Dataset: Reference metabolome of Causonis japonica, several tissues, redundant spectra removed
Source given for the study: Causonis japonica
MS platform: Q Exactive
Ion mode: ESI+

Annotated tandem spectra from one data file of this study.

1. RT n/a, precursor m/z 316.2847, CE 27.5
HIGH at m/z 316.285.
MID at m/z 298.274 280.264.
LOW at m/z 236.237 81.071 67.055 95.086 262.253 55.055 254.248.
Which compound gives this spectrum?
C18H38NO3+; most likely C18H37NO3 as [M+H]+. No structure assigned. (p = 0.98).
Peak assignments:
  m/z 55.055 C4H7+
  m/z 67.055 C5H7+
  m/z 81.071 C6H9+
  m/z 95.086 C7H11+
  m/z 236.237 C16H30N+ loss of C2H8O3
  m/z 254.248 C16H32NO+ loss of C2H6O2
  m/z 262.253 C18H32N+ loss of 3 H2O
  m/z 280.264 C18H34NO+ loss of 2 H2O
  m/z 298.274 C18H36NO2+ loss of H2O
  m/z 316.285 C18H38NO3+ (precursor)

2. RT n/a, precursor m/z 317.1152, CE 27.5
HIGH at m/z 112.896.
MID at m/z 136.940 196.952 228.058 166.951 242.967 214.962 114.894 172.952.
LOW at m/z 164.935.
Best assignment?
No annotation.

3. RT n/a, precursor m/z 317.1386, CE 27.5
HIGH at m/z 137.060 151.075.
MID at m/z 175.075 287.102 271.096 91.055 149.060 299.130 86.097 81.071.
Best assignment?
The ion is best explained as C18H21O5+.
Peak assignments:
  m/z 81.071 C6H9+
  m/z 91.055 C7H7+
  m/z 137.060 C8H9O2+ loss of C10H12O3
  m/z 149.060 C9H9O2+ loss of C9H12O3
  m/z 151.075 C9H11O2+ loss of C9H10O3
  m/z 175.075 C11H11O2+ loss of C7H10O3
  m/z 271.096 C16H15O4+ loss of C2H6O

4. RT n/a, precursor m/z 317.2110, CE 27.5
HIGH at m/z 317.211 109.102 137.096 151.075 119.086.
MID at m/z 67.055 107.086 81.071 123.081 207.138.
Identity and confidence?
C20H29O3+; most likely C20H28O3 as [M+H]+. No structure assigned. (p = 0.78).
Peak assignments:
  m/z 67.055 C5H7+
  m/z 81.071 C6H9+
  m/z 107.086 C8H11+
  m/z 109.102 C8H13+
  m/z 119.086 C9H11+ loss of C11H18O3
  m/z 123.081 C8H11O+ loss of C12H18O2
  m/z 137.096 C9H13O+ loss of C11H16O2
  m/z 151.075 C9H11O2+ loss of C11H18O
  m/z 207.138 C13H19O2+ loss of C7H10O
  m/z 317.211 C20H29O3+ (precursor)
Structure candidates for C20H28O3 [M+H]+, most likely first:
  18% hydroxyretinoate, CC(C=CC1=C(C)C(O)CCC1(C)C)=CC=CC(C)=CC(=O)O
  7% CC(C=CC1=C(C)C(=O)C(O)CC1(C)C)=CC=CC(C)=CCO
  5% CC(C=CC=C(C)C=CC(=O)C1(C)CC(O)CC1(C)C)=CC=O
  3% CC(C=CC=C(C)C=CC12OC1(C)CC(O)CC2(C)C)=CC=O (in silico)
  67% none of these

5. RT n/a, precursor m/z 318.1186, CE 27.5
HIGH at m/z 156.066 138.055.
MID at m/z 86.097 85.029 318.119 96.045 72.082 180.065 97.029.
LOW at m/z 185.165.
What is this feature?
Ion formula C13H20NO8+; adduct and structure open. (p = 0.99).
Peak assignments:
  m/z 72.082 C4H10N+
  m/z 85.029 C4H5O2+
  m/z 86.097 C5H12N+
  m/z 96.045 C5H6NO+
  m/z 97.029 C5H5O2+
  m/z 138.055 C7H8NO2+ loss of C6H12O6
  m/z 156.066 C7H10NO3+ loss of C6H10O5
  m/z 180.065 C9H10NO3+ loss of C4H10O5
  m/z 318.119 C13H20NO8+ (precursor)

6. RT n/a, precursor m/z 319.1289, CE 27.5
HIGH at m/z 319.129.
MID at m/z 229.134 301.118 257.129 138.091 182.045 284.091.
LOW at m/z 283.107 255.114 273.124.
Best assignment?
Ion formula C16H19N2O5+; adduct and structure open. (p = 0.98).
Peak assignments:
  m/z 138.091 C8H12NO+ loss of C8H7NO4
  m/z 182.045 C8H8NO4+ loss of C8H11NO
  m/z 229.134 C14H17N2O+ loss of C2H2O4
  m/z 255.114 C15H15N2O2+ loss of CH2O2 + H2O
  m/z 257.129 C15H17N2O2+ loss of CH2O3
  m/z 273.124 C15H17N2O3+ loss of CH2O2
  m/z 283.107 C16H15N2O3+ loss of 2 H2O
  m/z 301.118 C16H17N2O4+ loss of H2O
  m/z 319.129 C16H19N2O5+ (precursor)

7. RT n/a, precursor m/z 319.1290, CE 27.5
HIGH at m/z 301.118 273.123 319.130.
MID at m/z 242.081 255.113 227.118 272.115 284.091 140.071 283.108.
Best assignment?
C16H19N2O5+; most likely C16H18N2O5 as [M+H]+. No structure assigned. (p = 0.72).
Peak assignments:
  m/z 140.071 C7H10NO2+ loss of C9H9NO3
  m/z 227.118 C14H15N2O+ loss of C2H4O4
  m/z 242.081 C14H12NO3+ loss of C2H7NO2
  m/z 255.113 C15H15N2O2+ loss of CH2O2 + H2O
  m/z 273.123 C15H17N2O3+ loss of CH2O2
  m/z 283.108 C16H15N2O3+ loss of 2 H2O
  m/z 284.091 C16H14NO4+ loss of H2O + NH3
  m/z 301.118 C16H17N2O4+ loss of H2O
  m/z 319.130 C16H19N2O5+ (precursor)
Structure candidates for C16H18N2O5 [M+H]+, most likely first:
  28% C=CC1=C(C)C(O)(C=C2NC(=O)C(CCC(=O)O)=C2C)NC1=O
  20% C=CC1=C(C)C(=O)NC1(O)C=C1NC(=O)C(CCC(=O)O)=C1C
  52% none of these

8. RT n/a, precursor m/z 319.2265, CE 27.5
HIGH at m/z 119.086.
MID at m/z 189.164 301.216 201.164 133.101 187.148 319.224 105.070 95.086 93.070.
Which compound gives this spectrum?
Ion formula C20H31O3+; adduct and structure open. (p = 1.00).
Peak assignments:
  m/z 93.070 C7H9+
  m/z 95.086 C7H11+
  m/z 105.070 C8H9+
  m/z 119.086 C9H11+
  m/z 133.101 C10H13+ loss of C10H18O3
  m/z 187.148 C14H19+ loss of C6H12O3
  m/z 189.164 C14H21+ loss of C6H10O3
  m/z 201.164 C15H21+ loss of C5H10O3
  m/z 319.224 C20H31O3+ (precursor)

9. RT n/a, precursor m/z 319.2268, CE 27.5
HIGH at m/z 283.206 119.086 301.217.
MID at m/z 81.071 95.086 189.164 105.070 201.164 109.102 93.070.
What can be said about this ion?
Ion formula C20H31O3+; adduct and structure open. (p = 1.00).
Peak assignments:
  m/z 81.071 C6H9+
  m/z 93.070 C7H9+
  m/z 95.086 C7H11+
  m/z 105.070 C8H9+
  m/z 109.102 C8H13+
  m/z 119.086 C9H11+
  m/z 189.164 C14H21+ loss of C6H10O3
  m/z 201.164 C15H21+ loss of C5H10O3
  m/z 283.206 C20H27O+ loss of 2 H2O
  m/z 301.217 C20H29O2+ loss of H2O

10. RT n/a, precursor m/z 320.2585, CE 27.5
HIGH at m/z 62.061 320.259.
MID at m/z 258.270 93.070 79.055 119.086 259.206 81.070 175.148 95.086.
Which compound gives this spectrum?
N-acylethanolamine; NAE 18:4; C20H33NO2; [M+H]+.
Peak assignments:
  m/z 62.061 C2H8NO+
  m/z 79.055 C6H7+
  m/z 81.070 C6H9+
  m/z 93.070 C7H9+
  m/z 95.086 C7H11+
  m/z 119.086 C9H11+
  m/z 175.148 C13H19+ loss of C7H15NO2
  m/z 259.206 C18H27O+ loss of C2H7NO
  m/z 320.259 C20H34NO2+ (precursor)

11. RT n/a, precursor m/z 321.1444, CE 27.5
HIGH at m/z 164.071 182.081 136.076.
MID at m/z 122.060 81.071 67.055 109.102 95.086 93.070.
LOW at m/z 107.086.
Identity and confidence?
Ion formula C16H21N2O5+; adduct and structure open. (p = 0.98).
Peak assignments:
  m/z 67.055 C5H7+
  m/z 81.071 C6H9+
  m/z 93.070 C7H9+
  m/z 95.086 C7H11+
  m/z 107.086 C8H11+
  m/z 109.102 C8H13+
  m/z 122.060 C7H8NO+ loss of C9H13NO4
  m/z 136.076 C8H10NO+ loss of C8H11NO4
  m/z 164.071 C9H10NO2+ loss of C7H11NO3
  m/z 182.081 C9H12NO3+ loss of C7H9NO2

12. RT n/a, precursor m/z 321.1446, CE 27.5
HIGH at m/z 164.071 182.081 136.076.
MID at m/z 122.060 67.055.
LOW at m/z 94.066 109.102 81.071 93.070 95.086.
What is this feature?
Ion formula C16H21N2O5+; adduct and structure open. (p = 0.98).
Peak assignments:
  m/z 67.055 C5H7+
  m/z 81.071 C6H9+
  m/z 94.066 C6H8N+
  m/z 109.102 C8H13+
  m/z 122.060 C7H8NO+ loss of C9H13NO4
  m/z 136.076 C8H10NO+ loss of C8H11NO4
  m/z 164.071 C9H10NO2+ loss of C7H11NO3
  m/z 182.081 C9H12NO3+ loss of C7H9NO2

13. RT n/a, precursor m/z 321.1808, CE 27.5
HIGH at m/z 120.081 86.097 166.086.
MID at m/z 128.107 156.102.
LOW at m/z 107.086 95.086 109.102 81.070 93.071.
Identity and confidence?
Level 3: related to the [M+H]+ ion of 2-pentanamido-3-phenylpropanoic acid, CCCCC(=O)NC(Cc1ccccc1)C(=O)O, with +C3H5NO (+71.0371 Da). (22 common, 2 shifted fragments) Ion C17H25N2O4+, neutral C17H24N2O4. The formula is firmer than the structure.
Peak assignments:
  m/z 81.070 C6H9+
  m/z 86.097 C5H12N+
  m/z 93.071 C7H9+
  m/z 95.086 C7H11+
  m/z 107.086 C8H11+
  m/z 109.102 C8H13+
  m/z 120.081 C8H10N+
  m/z 128.107 C7H14NO+ loss of C10H11NO3
  m/z 156.102 C8H14NO2+ loss of C9H11NO2
  m/z 166.086 C9H12NO2+ loss of C8H13NO2

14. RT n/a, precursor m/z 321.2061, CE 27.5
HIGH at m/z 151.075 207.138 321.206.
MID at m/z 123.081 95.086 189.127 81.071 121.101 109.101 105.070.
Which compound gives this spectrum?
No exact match. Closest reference: FA 18:4 ([M+H]+ 277.2162), shifted by +43.9898 (+CO2). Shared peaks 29, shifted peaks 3. Likely C19H28O4, observed as [M+H]+. The scaffold is a hypothesis.
Peak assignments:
  m/z 81.071 C6H9+
  m/z 95.086 C7H11+
  m/z 105.070 C8H9+
  m/z 109.101 C8H13+
  m/z 121.101 C9H13+
  m/z 123.081 C8H11O+ loss of C11H18O3
  m/z 151.075 C9H11O2+ loss of C10H18O2
  m/z 189.127 C13H17O+ loss of C6H12O3
  m/z 207.138 C13H19O2+ loss of C6H10O2
  m/z 321.206 C19H29O4+ (precursor)

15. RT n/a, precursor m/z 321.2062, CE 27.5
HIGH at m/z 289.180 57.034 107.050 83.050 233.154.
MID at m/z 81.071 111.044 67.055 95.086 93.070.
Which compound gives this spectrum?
Ion formula C19H29O4+; adduct and structure open. (p = 1.00).
Peak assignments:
  m/z 57.034 C3H5O+
  m/z 67.055 C5H7+
  m/z 81.071 C6H9+
  m/z 83.050 C5H7O+
  m/z 93.070 C7H9+
  m/z 95.086 C7H11+
  m/z 107.050 C7H7O+
  m/z 111.044 C6H7O2+
  m/z 233.154 C15H21O2+ loss of C4H8O2
  m/z 289.180 C18H25O3+ loss of CH4O
Structure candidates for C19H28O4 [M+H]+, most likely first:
  11% CCC(=O)C=CC1=C(CCCCCCCC(=O)OC)C(=O)CC1
  8% CCC1=C(C=CC(=O)CCCCCCCC(=O)OC)CCC1=O
  81% none of these

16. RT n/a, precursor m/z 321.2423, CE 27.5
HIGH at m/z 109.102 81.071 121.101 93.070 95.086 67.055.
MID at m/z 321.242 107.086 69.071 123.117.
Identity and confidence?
Ion formula C20H33O3+; adduct and structure open. (p = 1.00).
Peak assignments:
  m/z 67.055 C5H7+
  m/z 69.071 C5H9+
  m/z 81.071 C6H9+
  m/z 93.070 C7H9+
  m/z 95.086 C7H11+
  m/z 107.086 C8H11+
  m/z 109.102 C8H13+
  m/z 121.101 C9H13+
  m/z 123.117 C9H15+ loss of C11H18O3
  m/z 321.242 C20H33O3+ (precursor)

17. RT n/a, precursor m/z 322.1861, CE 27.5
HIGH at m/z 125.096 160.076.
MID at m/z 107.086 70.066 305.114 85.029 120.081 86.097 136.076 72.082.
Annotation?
Ion formula C14H28NO7+; adduct and structure open. (p = 1.00).
Peak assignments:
  m/z 85.029 C4H5O2+
  m/z 107.086 C8H11+
  m/z 125.096 C8H13O+ loss of C6H15NO6
  m/z 160.076 C10H10NO+ loss of C4H18O6

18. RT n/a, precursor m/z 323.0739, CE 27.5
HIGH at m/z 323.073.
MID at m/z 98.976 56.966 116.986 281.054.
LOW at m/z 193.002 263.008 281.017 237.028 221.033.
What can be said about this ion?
No annotation.

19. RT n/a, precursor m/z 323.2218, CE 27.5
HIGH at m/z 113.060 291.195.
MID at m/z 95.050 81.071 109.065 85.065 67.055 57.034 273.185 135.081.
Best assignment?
Ion formula C19H31O4+; adduct and structure open. (p = 0.99).
Peak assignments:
  m/z 57.034 C3H5O+
  m/z 67.055 C5H7+
  m/z 81.071 C6H9+
  m/z 85.065 C5H9O+
  m/z 95.050 C6H7O+
  m/z 109.065 C7H9O+
  m/z 113.060 C6H9O2+
  m/z 135.081 C9H11O+ loss of C10H20O3
  m/z 273.185 C18H25O2+ loss of CH6O2
  m/z 291.195 C18H27O3+ loss of CH4O

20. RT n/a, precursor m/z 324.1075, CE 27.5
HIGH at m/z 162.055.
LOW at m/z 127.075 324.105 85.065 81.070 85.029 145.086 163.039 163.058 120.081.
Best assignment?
Ion formula C15H18NO7+; adduct and structure open. (p = 0.99).
Peak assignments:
  m/z 127.075 C7H11O2+ loss of C8H7NO5
  m/z 162.055 C9H8NO2+ loss of C6H10O5

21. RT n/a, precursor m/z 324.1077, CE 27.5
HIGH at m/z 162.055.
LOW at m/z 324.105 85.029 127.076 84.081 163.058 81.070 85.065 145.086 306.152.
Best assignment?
Ion formula C15H18NO7+; adduct and structure open. (p = 0.99).
Peak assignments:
  m/z 162.055 C9H8NO2+ loss of C6H10O5
  m/z 324.105 C15H18NO7+ (precursor)

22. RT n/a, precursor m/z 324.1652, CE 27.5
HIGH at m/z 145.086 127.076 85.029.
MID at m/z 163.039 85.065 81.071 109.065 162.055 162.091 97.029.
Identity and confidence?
Ion formula C13H26NO8+; adduct and structure open. (p = 0.99).
Peak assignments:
  m/z 81.071 C6H9+
  m/z 85.029 C4H5O2+
  m/z 85.065 C5H9O+
  m/z 97.029 C5H5O2+
  m/z 109.065 C7H9O+
  m/z 127.076 C7H11O2+ loss of C6H15NO6
  m/z 145.086 C7H13O3+ loss of C6H13NO5
  m/z 162.055 C9H8NO2+ loss of C4H18O6
  m/z 162.091 C10H12NO+ loss of C3H14O7
  m/z 163.039 C9H7O3+ loss of C4H19NO5

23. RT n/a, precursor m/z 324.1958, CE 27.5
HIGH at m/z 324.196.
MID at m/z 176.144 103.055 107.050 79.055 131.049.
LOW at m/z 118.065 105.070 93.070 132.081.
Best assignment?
Ion formula C21H26NO2+; adduct and structure open. (p = 0.99).
Peak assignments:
  m/z 79.055 C6H7+
  m/z 93.070 C7H9+
  m/z 103.055 C8H7+
  m/z 105.070 C8H9+
  m/z 107.050 C7H7O+
  m/z 118.065 C8H8N+
  m/z 131.049 C9H7O+ loss of C12H19NO
  m/z 132.081 C9H10N+ loss of C12H16O2
  m/z 176.144 C12H18N+ loss of C9H8O2
  m/z 324.196 C21H26NO2+ (precursor)

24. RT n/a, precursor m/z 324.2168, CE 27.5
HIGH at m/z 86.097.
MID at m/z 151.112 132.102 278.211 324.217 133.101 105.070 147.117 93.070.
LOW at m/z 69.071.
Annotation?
Neutral formula C18H29NO4 ([M+H]+); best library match JA-L-Ile, SMILES CCC=CCC1C(=O)CCC1CC(=O)NC(C(=O)O)C(C)CC. A positional isomer or stereoisomer could give the same spectrum.
Peak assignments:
  m/z 69.071 C5H9+
  m/z 86.097 C5H12N+
  m/z 93.070 C7H9+
  m/z 105.070 C8H9+
  m/z 132.102 C6H14NO2+ loss of C12H16O2
  m/z 133.101 C10H13+ loss of C8H17NO4
  m/z 147.117 C11H15+ loss of C7H15NO4
  m/z 151.112 C10H15O+ loss of C8H15NO3
  m/z 278.211 C17H28NO2+ loss of CH2O2
  m/z 324.217 C18H30NO4+ (precursor)

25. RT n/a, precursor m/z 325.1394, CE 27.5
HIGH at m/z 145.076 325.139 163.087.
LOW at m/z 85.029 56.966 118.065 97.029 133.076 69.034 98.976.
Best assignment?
C15H21N2O6+; most likely C15H20N2O6 as [M+H]+. No structure assigned. (p = 0.98).
Peak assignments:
  m/z 85.029 C4H5O2+
  m/z 145.076 C9H9N2+ loss of C6H12O6
  m/z 163.087 C9H11N2O+ loss of C6H10O5
  m/z 325.139 C15H21N2O6+ (precursor)
Structure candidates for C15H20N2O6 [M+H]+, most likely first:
  14% Cc1ccc2nc(COC3OC(CO)C(O)C(O)C3O)[nH]c2c1 (in silico)
  86% none of these

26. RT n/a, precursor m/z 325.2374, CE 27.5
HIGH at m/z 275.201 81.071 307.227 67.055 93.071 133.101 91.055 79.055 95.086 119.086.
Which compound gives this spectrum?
Ion formula C19H33O4+; adduct and structure open. (p = 1.00).
Peak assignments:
  m/z 67.055 C5H7+
  m/z 79.055 C6H7+
  m/z 81.071 C6H9+
  m/z 91.055 C7H7+
  m/z 93.071 C7H9+
  m/z 95.086 C7H11+
  m/z 119.086 C9H11+
  m/z 133.101 C10H13+ loss of C9H20O4
  m/z 275.201 C18H27O2+ loss of CH6O2
  m/z 307.227 C19H31O3+ loss of H2O

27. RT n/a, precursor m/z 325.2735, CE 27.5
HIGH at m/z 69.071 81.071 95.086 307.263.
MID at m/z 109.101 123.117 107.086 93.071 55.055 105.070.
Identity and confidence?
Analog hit: FA 18:1;O2 | [M+H-H2O]+ | delta +28.0313 | +C2H4. (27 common, 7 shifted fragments) Ion formula C20H37O3+. Most simply C2H4 more (chain two carbons longer, or two methyls), position undetermined. The link is tentative.
Peak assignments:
  m/z 55.055 C4H7+
  m/z 69.071 C5H9+
  m/z 81.071 C6H9+
  m/z 93.071 C7H9+
  m/z 95.086 C7H11+
  m/z 105.070 C8H9+
  m/z 107.086 C8H11+
  m/z 109.101 C8H13+
  m/z 123.117 C9H15+
  m/z 307.263 C20H35O2+ loss of H2O

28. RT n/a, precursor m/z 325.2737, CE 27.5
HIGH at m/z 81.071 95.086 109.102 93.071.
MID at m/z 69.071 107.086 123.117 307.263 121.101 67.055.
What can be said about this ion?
Ion formula C20H37O3+; adduct and structure open. (p = 1.00).
Peak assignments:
  m/z 67.055 C5H7+
  m/z 69.071 C5H9+
  m/z 81.071 C6H9+
  m/z 93.071 C7H9+
  m/z 95.086 C7H11+
  m/z 107.086 C8H11+
  m/z 109.102 C8H13+
  m/z 121.101 C9H13+
  m/z 123.117 C9H15+
  m/z 307.263 C20H35O2+ loss of H2O

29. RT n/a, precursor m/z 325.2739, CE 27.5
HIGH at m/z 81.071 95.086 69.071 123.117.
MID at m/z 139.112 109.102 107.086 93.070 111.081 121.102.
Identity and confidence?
Ion formula C20H37O3+; adduct and structure open. (p = 0.99).
Peak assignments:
  m/z 69.071 C5H9+
  m/z 81.071 C6H9+
  m/z 93.070 C7H9+
  m/z 95.086 C7H11+
  m/z 107.086 C8H11+
  m/z 109.102 C8H13+
  m/z 111.081 C7H11O+
  m/z 121.102 C9H13+
  m/z 123.117 C9H15+
  m/z 139.112 C9H15O+ loss of C11H22O2

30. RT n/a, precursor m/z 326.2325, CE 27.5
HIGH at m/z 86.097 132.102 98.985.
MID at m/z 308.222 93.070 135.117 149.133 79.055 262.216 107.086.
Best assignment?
Ion formula C18H32NO4+; adduct and structure open. (p = 1.00).
Peak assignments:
  m/z 79.055 C6H7+
  m/z 86.097 C5H12N+
  m/z 93.070 C7H9+
  m/z 107.086 C8H11+
  m/z 132.102 C6H14NO2+ loss of C12H18O2
  m/z 135.117 C10H15+ loss of C8H17NO4
  m/z 149.133 C11H17+ loss of C7H15NO4
  m/z 262.216 C17H28NO+ loss of CH2O2 + H2O
  m/z 308.222 C18H30NO3+ loss of H2O
Structure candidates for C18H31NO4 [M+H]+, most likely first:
  21% N-<9,10-dihydrojasmonoyl>-(S)-isoleucine, CCCCCC1C(=O)CCC1CC(=O)NC(C(=O)O)C(C)CC
  79% none of these
